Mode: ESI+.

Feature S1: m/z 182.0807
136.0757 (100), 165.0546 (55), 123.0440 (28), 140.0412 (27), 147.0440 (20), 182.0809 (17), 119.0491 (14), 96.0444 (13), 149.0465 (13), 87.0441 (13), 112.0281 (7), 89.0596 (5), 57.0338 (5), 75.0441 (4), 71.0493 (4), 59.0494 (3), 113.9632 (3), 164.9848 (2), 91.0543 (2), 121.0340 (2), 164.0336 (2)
Tentative: Tyrosine (C9H11NO3, [M+H]+), NC(Cc1ccc(O)cc1)C(=O)O, or a close isomer. (Organic acids and derivatives / Carboxylic acids and derivatives). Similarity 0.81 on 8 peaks. Elutes at 57 s.
Assigned peaks: 91.0543 C7H7+ (loss of C2H5NO3); 119.0491 C8H7O+ (loss of CH5NO2); 123.0440 C7H7O2+ (loss of C2H5NO); 136.0757 C8H10NO+ (loss of CH2O2); 147.0440 C9H7O2+ (loss of H2O + NH3); 165.0546 C9H9O3+ (loss of NH3); 182.0809 C9H12NO3+ precursor

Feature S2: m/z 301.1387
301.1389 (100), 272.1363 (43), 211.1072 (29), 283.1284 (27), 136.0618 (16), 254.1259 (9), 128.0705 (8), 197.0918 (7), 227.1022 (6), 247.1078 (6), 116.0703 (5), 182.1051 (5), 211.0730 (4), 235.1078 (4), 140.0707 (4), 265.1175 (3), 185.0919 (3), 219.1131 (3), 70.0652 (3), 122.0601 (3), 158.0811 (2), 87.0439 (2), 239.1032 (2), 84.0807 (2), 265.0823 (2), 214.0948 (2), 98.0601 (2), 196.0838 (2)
Ion C13H21N2O6+, likely [M+H]+ of C13H20N2O6; structure open. (p = 0.97). Elutes at 133 s.
Assigned peaks: 70.0652 C4H8N+; 84.0807 C5H10N+; 87.0439 C4H7O2+; 98.0601 C5H8NO+; 116.0703 C5H10NO2+ (loss of C8H11NO4); 122.0601 C7H8NO+ (loss of C6H13NO5); 128.0705 C6H10NO2+ (loss of C7H11NO4); 140.0707 C7H10NO2+ (loss of C6H11NO4); 158.0811 C7H12NO3+ (loss of C6H9NO3); 182.1051 C9H14N2O2+•; 185.0919 C8H13N2O3+ (loss of C5H8O3); 197.0918 C9H13N2O3+ (loss of C4H8O3); 211.1072 C10H15N2O3+ (loss of C3H6O3); 219.1131 C12H15N2O2+ (loss of CH6O4); 227.1022 C10H15N2O4+ (loss of C3H6O2); 235.1078 C12H15N2O3+ (loss of CH6O3); 239.1032 C11H15N2O4+ (loss of C2H6O2); 247.1078 C13H15N2O3+ (loss of 3 H2O); 254.1259 C12H18N2O4+•; 265.1175 C13H17N2O4+ (loss of 2 H2O); 272.1363 C12H20N2O5+•; 283.1284 C13H19N2O5+ (loss of H2O); 301.1389 C13H21N2O6+ precursor

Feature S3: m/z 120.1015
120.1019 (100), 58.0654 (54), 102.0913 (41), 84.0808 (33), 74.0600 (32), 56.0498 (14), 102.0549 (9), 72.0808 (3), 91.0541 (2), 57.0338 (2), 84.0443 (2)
Ion formula C5H14NO2+; adduct and structure open. (p = 1.00). Elutes at 38 s.
Assigned peaks: 56.0498 C3H6N+ (loss of C2H8O2); 58.0654 C3H8N+ (loss of C2H6O2); 72.0808 C4H10N+ (loss of CH4O2); 74.0600 C3H8NO+ (loss of C2H6O); 84.0808 C5H10N+ (loss of 2 H2O); 102.0913 C5H12NO+ (loss of H2O); 120.1019 C5H14NO2+ precursor

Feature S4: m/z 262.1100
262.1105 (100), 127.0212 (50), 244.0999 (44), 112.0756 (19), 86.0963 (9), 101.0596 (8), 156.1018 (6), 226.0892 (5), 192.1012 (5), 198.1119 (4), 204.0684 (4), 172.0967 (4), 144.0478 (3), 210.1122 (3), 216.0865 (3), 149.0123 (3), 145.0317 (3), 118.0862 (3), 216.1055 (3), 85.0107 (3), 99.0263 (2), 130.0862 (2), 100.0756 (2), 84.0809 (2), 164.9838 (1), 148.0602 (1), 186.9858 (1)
Ion formula C11H20NO4S+; adduct and structure open. (p = 0.94). Elutes at 107 s.
Assigned peaks: 84.0809 C5H10N+ (loss of C6H10O4S); 85.0107 C4H5S+ (loss of C7H15NO4); 86.0963 C5H12N+ (loss of C6H8O4S); 99.0263 C5H7S+ (loss of C6H13NO4); 100.0756 C5H10NO+ (loss of C6H10O3S); 101.0596 C5H9O2+ (loss of C6H11NO2S); 112.0756 C6H10NO+ (loss of C5H10O3S); 118.0862 C5H12NO2+ (loss of C6H8O2S); 127.0212 C6H7OS+ (loss of C5H13NO3); 130.0862 C6H12NO2+ (loss of C5H8O2S); 144.0478 C6H10NOS+ (loss of C5H10O3); 145.0317 C6H9O2S+ (loss of C5H11NO2); 156.1018 C8H14NO2+ (loss of C3H6O2S); 172.0967 C8H14NO3+ (loss of C3H6OS); 192.1012 C11H14NO2+ (loss of H6O2S); 198.1119 C10H16NO3+ (loss of CH4OS); 204.0684 C8H14NO3S+ (loss of C3H6O); 210.1122 C11H16NO3+ (loss of H4OS); 216.1055 C10H18NO2S+ (loss of CH2O2); 226.0892 C11H16NO2S+ (loss of 2 H2O); 244.0999 C11H18NO3S+ (loss of H2O); 262.1105 C11H20NO4S+ precursor

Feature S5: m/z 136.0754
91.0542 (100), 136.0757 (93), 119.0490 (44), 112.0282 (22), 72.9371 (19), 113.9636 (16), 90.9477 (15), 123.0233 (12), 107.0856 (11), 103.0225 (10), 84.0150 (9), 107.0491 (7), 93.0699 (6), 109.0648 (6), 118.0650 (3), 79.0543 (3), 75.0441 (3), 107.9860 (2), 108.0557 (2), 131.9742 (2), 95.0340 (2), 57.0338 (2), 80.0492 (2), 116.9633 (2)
Ion formula C8H10NO+; adduct and structure open. (p = 1.00). Elutes at 87 s.
Assigned peaks: 91.0542 C7H7+ (loss of CH3NO); 93.0699 C7H9+ (loss of HNCO); 107.0491 C7H7O+ (loss of CH3N); 109.0648 C7H9O+ (loss of HCN); 119.0490 C8H7O+ (loss of NH3); 136.0757 C8H10NO+ precursor

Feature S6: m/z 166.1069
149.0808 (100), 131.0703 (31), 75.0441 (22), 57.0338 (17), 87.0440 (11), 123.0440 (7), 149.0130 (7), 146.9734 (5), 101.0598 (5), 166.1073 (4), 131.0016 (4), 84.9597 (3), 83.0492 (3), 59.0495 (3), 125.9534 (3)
Ion formula C6H16NO4+; adduct and structure open. (p = 0.99). Elutes at 63 s.
Assigned peaks: 57.0338 C3H5O+ (loss of C3H11NO3); 75.0441 C3H7O2+ (loss of C3H9NO2); 87.0440 C4H7O2+ (loss of C2H9NO2); 101.0598 C5H9O2+ (loss of CH7NO2); 131.0703 C6H11O3+ (loss of H2O + NH3); 149.0808 C6H13O4+ (loss of NH3); 166.1073 C6H16NO4+ precursor

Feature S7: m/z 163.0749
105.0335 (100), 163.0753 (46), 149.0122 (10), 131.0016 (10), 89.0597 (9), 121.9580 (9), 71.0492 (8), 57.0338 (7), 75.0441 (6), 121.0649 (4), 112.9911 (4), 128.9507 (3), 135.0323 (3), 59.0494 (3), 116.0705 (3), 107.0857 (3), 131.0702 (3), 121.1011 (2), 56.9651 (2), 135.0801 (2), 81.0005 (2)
Ion formula C10H11O2+; adduct and structure open. (p = 0.98). Elutes at 46 s.
Assigned peaks: 57.0338 C3H5O+ (loss of C7H6O); 71.0492 C4H7O+ (loss of C6H4O); 75.0441 C3H7O2+ (loss of C7H4); 105.0335 C7H5O+ (loss of C3H6O); 121.0649 C8H9O+ (loss of C2H2O); 163.0753 C10H11O2+ precursor
Ranked candidates for C10H10O2 [M+H]+: Benzoylacetone, CC(=O)CC(=O)c1ccccc1, p=35%; Allyl benzoate, C=CCOC(=O)c1ccccc1, p=15%; other, p=50%

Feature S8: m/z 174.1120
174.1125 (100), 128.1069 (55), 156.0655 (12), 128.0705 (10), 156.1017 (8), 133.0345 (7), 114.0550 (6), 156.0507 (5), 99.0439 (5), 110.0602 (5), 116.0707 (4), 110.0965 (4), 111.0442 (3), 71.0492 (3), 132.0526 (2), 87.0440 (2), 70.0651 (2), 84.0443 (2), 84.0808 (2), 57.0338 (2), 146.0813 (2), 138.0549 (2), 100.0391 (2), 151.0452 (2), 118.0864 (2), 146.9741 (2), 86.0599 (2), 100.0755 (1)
Ion C8H16NO3+, likely [M+H]+ of C8H15NO3; structure open. Class: Carboxylic acids and derivatives. (p = 0.89). Elutes at 56 s.
Assigned peaks: 71.0492 C4H7O+ (loss of C4H9NO2); 99.0439 C5H7O2+ (loss of C3H9NO); 110.0602 C6H8NO+ (loss of C2H8O2); 110.0965 C7H12N+ (loss of CH2O2 + H2O); 111.0442 C6H7O2+ (loss of C2H9NO); 114.0550 C5H8NO2+ (loss of C3H8O); 116.0707 C5H10NO2+ (loss of C3H6O); 128.0705 C6H10NO2+ (loss of C2H6O); 128.1069 C7H14NO+ (loss of CH2O2); 156.1017 C8H14NO2+ (loss of H2O); 174.1125 C8H16NO3+ precursor

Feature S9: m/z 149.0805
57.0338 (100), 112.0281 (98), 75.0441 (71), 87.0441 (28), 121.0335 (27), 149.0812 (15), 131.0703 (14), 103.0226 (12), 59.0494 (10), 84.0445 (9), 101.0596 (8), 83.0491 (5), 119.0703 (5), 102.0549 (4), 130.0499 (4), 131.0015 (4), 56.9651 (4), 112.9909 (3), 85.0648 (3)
Ion formula C6H13O4+; adduct and structure open. (p = 0.99). Elutes at 43 s.
Assigned peaks: 57.0338 C3H5O+ (loss of C3H8O3); 59.0494 C3H7O+ (loss of C3H6O3); 75.0441 C3H7O2+ (loss of C3H6O2); 83.0491 C5H7O+ (loss of CH6O3); 87.0441 C4H7O2+ (loss of C2H6O2); 101.0596 C5H9O2+ (loss of CH4O2); 119.0703 C5H11O3+ (loss of CH2O); 131.0703 C6H11O3+ (loss of H2O); 149.0812 C6H13O4+ precursor

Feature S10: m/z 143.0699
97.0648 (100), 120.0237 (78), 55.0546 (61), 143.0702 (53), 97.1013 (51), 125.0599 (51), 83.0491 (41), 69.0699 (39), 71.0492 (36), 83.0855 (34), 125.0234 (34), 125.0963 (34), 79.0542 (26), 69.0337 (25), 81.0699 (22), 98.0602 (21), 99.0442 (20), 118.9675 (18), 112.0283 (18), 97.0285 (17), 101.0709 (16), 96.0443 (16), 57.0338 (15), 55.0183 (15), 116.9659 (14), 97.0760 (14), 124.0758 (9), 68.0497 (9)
Ion formula C7H11O3+; adduct and structure open. (p = 0.98). Elutes at 52 s.
Assigned peaks: 55.0183 C3H3O+ (loss of C4H8O2); 55.0546 C4H7+ (loss of C3H4O3); 57.0338 C3H5O+ (loss of C4H6O2); 69.0337 C4H5O+ (loss of C3H6O2); 69.0699 C5H9+ (loss of C2H2O3); 71.0492 C4H7O+ (loss of C3H4O2); 79.0542 C6H7+ (loss of CH2O2 + H2O); 81.0699 C6H9+ (loss of CH2O3); 83.0491 C5H7O+ (loss of C2H4O2); 97.0285 C5H5O2+ (loss of C2H6O); 97.0648 C6H9O+ (loss of CH2O2); 99.0442 C5H7O2+ (loss of C2H4O); 125.0599 C7H9O2+ (loss of H2O); 143.0702 C7H11O3+ precursor

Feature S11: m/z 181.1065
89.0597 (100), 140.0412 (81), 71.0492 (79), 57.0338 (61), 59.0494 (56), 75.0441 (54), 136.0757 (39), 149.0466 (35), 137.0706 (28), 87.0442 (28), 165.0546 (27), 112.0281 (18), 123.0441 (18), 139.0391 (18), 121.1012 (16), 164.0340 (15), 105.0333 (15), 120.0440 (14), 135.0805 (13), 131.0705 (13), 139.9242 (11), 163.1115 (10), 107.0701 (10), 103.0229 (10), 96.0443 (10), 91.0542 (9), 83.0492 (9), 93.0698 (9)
Ion C7H17O5+, likely [M+H]+ of C7H16O5; structure open. (p = 0.95). Elutes at 55 s.
Assigned peaks: 57.0338 C3H5O+ (loss of C4H12O4); 59.0494 C3H7O+ (loss of C4H10O4); 71.0492 C4H7O+ (loss of C3H10O4); 75.0441 C3H7O2+ (loss of C4H10O3); 83.0492 C5H7O+ (loss of C2H10O4); 87.0442 C4H7O2+ (loss of C3H10O3); 89.0597 C4H9O2+ (loss of C3H8O3); 91.0542 C7H7+ (loss of H10O5); 107.0701 C4H11O3+ (loss of C3H6O2); 131.0705 C6H11O3+ (loss of CH6O2)
Ranked candidates for C7H16O5 [M+H]+: 3-(2-hydroxy-3-methoxypropoxy)propane-1,2-diol, COCC(O)COCC(O)CO, p=11%; 3-[(2S)-3-hydroxy-2-methoxypropoxy]propane-1,2-diol, COC(CO)COCC(O)CO, p=8%; COCC(CO)OC(CO)CO (in silico), p=3%; other, p=78%

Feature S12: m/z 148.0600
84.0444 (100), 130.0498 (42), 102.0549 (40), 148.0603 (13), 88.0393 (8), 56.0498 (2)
Level 2: glutamic acid | C5H9NO4 | [M+H]+ | NC(CCC(=O)O)C(=O)O Regioisomers cannot be ruled out by MS2. Class: Organic acids and derivatives / Carboxylic acids and derivatives. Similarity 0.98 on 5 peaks. Elutes at 38 s.
Assigned peaks: 56.0498 C3H6N+ (loss of C2H4O4); 84.0444 C4H6NO+ (loss of CH2O2 + H2O); 102.0549 C4H8NO2+ (loss of CH2O2); 130.0498 C5H8NO3+ (loss of H2O); 148.0603 C5H10NO4+ precursor

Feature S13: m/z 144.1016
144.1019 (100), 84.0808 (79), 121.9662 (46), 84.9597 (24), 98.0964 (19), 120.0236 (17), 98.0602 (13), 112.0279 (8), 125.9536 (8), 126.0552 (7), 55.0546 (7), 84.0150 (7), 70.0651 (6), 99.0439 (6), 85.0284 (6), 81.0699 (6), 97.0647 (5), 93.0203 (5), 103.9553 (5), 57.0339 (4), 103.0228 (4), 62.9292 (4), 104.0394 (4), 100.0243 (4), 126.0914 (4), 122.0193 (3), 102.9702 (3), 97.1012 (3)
Ion formula C7H14NO2+; adduct and structure open. (p = 0.99). Elutes at 83 s.
Assigned peaks: 55.0546 C4H7+ (loss of C3H7NO2); 57.0339 C3H5O+ (loss of C4H9NO); 70.0651 C4H8N+ (loss of C3H6O2); 81.0699 C6H9+ (loss of CH5NO2); 84.0808 C5H10N+ (loss of C2H4O2); 85.0284 C4H5O2+ (loss of C3H9N); 97.0647 C6H9O+ (loss of CH5NO); 98.0602 C5H8NO+ (loss of C2H6O); 98.0964 C6H12N+ (loss of CH2O2); 99.0439 C5H7O2+ (loss of C2H7N); 126.0914 C7H12NO+ (loss of H2O); 144.1019 C7H14NO2+ precursor

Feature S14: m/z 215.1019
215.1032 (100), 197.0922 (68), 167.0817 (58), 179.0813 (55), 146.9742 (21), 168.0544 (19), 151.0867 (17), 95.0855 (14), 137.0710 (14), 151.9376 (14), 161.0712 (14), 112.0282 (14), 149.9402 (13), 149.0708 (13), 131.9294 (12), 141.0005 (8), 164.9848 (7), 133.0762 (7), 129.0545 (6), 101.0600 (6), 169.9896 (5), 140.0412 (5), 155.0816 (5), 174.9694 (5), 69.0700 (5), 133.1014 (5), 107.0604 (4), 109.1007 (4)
Ion C9H15N2O4+, likely [M+H]+ of C9H14N2O4; structure open. (p = 0.95). Elutes at 83 s.
Assigned peaks: 69.0700 C5H9+ (loss of C4H6N2O4); 95.0855 C7H11+ (loss of C2H4N2O4); 101.0600 C5H9O2+ (loss of C4H6N2O2); 107.0604 C6H7N2+ (loss of C3H8O4); 109.1007 C8H13+ (loss of CH2N2O4); 129.0545 C6H9O3+ (loss of C3H6N2O); 133.0762 C8H9N2+ (loss of CH6O4); 137.0710 C7H9N2O+ (loss of C2H6O3); 149.0708 C8H9N2O+ (loss of CH6O3); 151.0867 C8H11N2O+ (loss of CH2O2 + H2O); 155.0816 C7H11N2O2+ (loss of C2H4O2); 161.0712 C9H9N2O+ (loss of 3 H2O); 167.0817 C8H11N2O2+ (loss of CH4O2); 179.0813 C9H11N2O2+ (loss of 2 H2O); 197.0922 C9H13N2O3+ (loss of H2O); 215.1032 C9H15N2O4+ precursor

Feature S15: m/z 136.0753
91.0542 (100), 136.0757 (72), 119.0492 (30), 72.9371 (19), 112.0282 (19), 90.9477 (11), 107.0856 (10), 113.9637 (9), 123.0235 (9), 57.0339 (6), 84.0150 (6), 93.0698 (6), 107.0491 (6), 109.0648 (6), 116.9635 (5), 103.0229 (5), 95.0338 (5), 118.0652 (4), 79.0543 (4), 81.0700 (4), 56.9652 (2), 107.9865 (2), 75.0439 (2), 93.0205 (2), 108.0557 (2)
Ion formula C8H10NO+; adduct and structure open. (p = 1.00). Elutes at 60 s.
Assigned peaks: 57.0339 C3H5O+ (loss of C5H5N); 79.0543 C6H7+ (loss of C2H3NO); 81.0700 C6H9+ (loss of C2HNO); 91.0542 C7H7+ (loss of CH3NO); 93.0698 C7H9+ (loss of HNCO); 107.0491 C7H7O+ (loss of CH3N); 109.0648 C7H9O+ (loss of HCN); 118.0652 C8H8N+ (loss of H2O); 119.0492 C8H7O+ (loss of NH3); 136.0757 C8H10NO+ precursor

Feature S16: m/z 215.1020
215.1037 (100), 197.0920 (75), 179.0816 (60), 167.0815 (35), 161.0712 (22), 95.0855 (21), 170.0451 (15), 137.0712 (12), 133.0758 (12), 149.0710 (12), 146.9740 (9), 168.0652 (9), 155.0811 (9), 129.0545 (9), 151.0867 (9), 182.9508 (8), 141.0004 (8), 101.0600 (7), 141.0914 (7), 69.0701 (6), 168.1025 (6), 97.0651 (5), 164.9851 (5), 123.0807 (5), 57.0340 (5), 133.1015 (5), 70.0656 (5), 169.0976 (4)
Ion C9H15N2O4+, likely [M+H]+ of C9H14N2O4; structure open. (p = 0.98). Elutes at 45 s.
Assigned peaks: 57.0340 C3H5O+ (loss of C6H10N2O3); 69.0701 C5H9+ (loss of C4H6N2O4); 70.0656 C4H8N+ (loss of C5H7NO4); 95.0855 C7H11+ (loss of C2H4N2O4); 97.0651 C6H9O+ (loss of C3H6N2O3); 101.0600 C5H9O2+ (loss of C4H6N2O2); 123.0807 C8H11O+ (loss of CH4N2O3); 129.0545 C6H9O3+ (loss of C3H6N2O); 133.0758 C8H9N2+ (loss of CH6O4); 137.0712 C7H9N2O+ (loss of C2H6O3); 141.0914 C8H13O2+ (loss of CH2N2O2); 149.0710 C8H9N2O+ (loss of CH6O3); 151.0867 C8H11N2O+ (loss of CH2O2 + H2O); 155.0811 C7H11N2O2+ (loss of C2H4O2); 161.0712 C9H9N2O+ (loss of 3 H2O); 167.0815 C8H11N2O2+ (loss of CH4O2); 168.0652 C8H10NO3+ (loss of CH5NO); 169.0976 C8H13N2O2+ (loss of CH2O2); 170.0451 C7H8NO4+ (loss of C2H7N); 179.0816 C9H11N2O2+ (loss of 2 H2O); 197.0920 C9H13N2O3+ (loss of H2O); 215.1037 C9H15N2O4+ precursor

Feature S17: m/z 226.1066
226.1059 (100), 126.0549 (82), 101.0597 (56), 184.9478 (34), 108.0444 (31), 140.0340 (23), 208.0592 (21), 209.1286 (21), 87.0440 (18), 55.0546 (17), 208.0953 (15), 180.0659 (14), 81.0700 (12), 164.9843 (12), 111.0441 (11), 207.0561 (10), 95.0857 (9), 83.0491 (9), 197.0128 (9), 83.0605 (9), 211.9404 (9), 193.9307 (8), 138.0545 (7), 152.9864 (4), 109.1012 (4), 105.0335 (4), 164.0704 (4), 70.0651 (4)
Ion formula C11H16NO4+; adduct and structure open. (p = 0.96). Elutes at 45 s.
Assigned peaks: 55.0546 C4H7+ (loss of C7H9NO4); 70.0651 C4H8N+ (loss of C7H8O4); 81.0700 C6H9+ (loss of C5H7NO4); 83.0491 C5H7O+ (loss of C6H9NO3); 87.0440 C4H7O2+ (loss of C7H9NO2); 95.0857 C7H11+ (loss of C4H5NO4); 101.0597 C5H9O2+ (loss of C6H7NO2); 105.0335 C7H5O+ (loss of C4H11NO3); 108.0444 C6H6NO+ (loss of C5H10O3); 109.1012 C8H13+ (loss of C3H3NO4); 111.0441 C6H7O2+ (loss of C5H9NO2); 126.0549 C6H8NO2+ (loss of C5H8O2); 138.0545 C7H8NO2+ (loss of C4H8O2); 140.0340 C6H6NO3+ (loss of C5H10O); 164.0704 C9H10NO2+ (loss of C2H6O2); 180.0659 C9H10NO3+ (loss of C2H6O); 226.1059 C11H16NO4+ precursor
Ranked candidates for C11H15NO4 [M+H]+: 5-(3-hydroxy-2-methyl-4-oxo-1-pyridinyl)pentanoic acid, Cc1c(O)c(=O)ccn1CCCCC(=O)O, p=9%; O=C(O)C1=CN(C2CCC(CO)O2)C=CC1, p=5%; other, p=86%

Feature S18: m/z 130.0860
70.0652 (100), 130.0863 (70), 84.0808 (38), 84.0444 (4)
Ion formula C6H12NO2+; adduct and structure open. Possibly formed in the source. (p = 1.00). Elutes at 42 s.
Assigned peaks: 70.0652 C4H8N+ (loss of C2H4O2); 84.0808 C5H10N+ (loss of CH2O2); 130.0863 C6H12NO2+ precursor

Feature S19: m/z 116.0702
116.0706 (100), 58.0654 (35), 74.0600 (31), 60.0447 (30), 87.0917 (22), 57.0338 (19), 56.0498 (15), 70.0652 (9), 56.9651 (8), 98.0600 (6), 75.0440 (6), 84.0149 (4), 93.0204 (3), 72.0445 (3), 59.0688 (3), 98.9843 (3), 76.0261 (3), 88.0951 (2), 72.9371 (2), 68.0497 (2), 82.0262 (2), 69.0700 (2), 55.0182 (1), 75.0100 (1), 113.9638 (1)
Ion C5H10NO2+, likely [M+H]+ of C5H9NO2; structure open. (p = 0.96). Elutes at 76 s.
Assigned peaks: 56.0498 C3H6N+ (loss of C2H4O2); 57.0338 C3H5O+ (loss of C2H5NO); 58.0654 C3H8N+ (loss of C2H2O2); 60.0447 C2H6NO+ (loss of C3H4O); 68.0497 C4H6N+ (loss of CH4O2); 70.0652 C4H8N+ (loss of CH2O2); 72.0445 C3H6NO+ (loss of C2H4O); 74.0600 C3H8NO+ (loss of C2H2O); 75.0440 C3H7O2+ (loss of C2H3N); 98.0600 C5H8NO+ (loss of H2O); 116.0706 C5H10NO2+ precursor

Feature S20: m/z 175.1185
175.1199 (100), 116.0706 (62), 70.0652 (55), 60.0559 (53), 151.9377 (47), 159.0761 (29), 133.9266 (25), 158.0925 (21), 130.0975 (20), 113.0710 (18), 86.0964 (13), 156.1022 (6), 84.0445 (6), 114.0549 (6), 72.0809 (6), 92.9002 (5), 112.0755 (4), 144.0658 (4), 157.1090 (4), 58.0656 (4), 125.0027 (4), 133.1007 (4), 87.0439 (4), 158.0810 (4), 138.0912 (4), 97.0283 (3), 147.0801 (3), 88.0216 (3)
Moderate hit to Arginine, N=C(N)NCCCC(N)C(=O)O; C6H14N4O2 as [M+H]+. The formula is firmer than the structure. Compound class: Carboxylic acids and derivatives. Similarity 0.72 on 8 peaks. Elutes at 38 s.
Assigned peaks: 70.0652 C4H8N+ (loss of C2H7N3O2); 72.0809 C4H10N+ (loss of C2H5N3O2); 113.0710 C5H9N2O+ (loss of CH6N2O); 116.0706 C5H10NO2+ (loss of CH5N3); 130.0975 C5H12N3O+ (loss of CH3NO); 157.1090 C6H13N4O+ (loss of H2O); 158.0925 C6H12N3O2+ (loss of NH3); 175.1199 C6H15N4O2+ precursor

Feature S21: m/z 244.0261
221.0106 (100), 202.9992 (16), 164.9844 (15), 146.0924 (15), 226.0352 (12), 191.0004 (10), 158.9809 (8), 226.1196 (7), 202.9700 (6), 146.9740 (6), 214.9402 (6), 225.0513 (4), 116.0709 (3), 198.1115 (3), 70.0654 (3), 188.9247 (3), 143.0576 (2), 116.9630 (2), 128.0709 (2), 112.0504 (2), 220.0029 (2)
No confident match or formula. Elutes at 100 s.

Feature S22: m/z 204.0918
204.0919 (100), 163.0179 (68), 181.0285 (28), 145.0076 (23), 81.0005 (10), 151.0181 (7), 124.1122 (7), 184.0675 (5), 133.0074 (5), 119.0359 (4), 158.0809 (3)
No annotation. Elutes at 97 s.

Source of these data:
Sample origin: Equus quagga boehmi
Instrument: Q Exactive
This injection: extract: 50% methanol; material: feces; method: LC-MS/MS, Q Exactive, DDA
Dataset: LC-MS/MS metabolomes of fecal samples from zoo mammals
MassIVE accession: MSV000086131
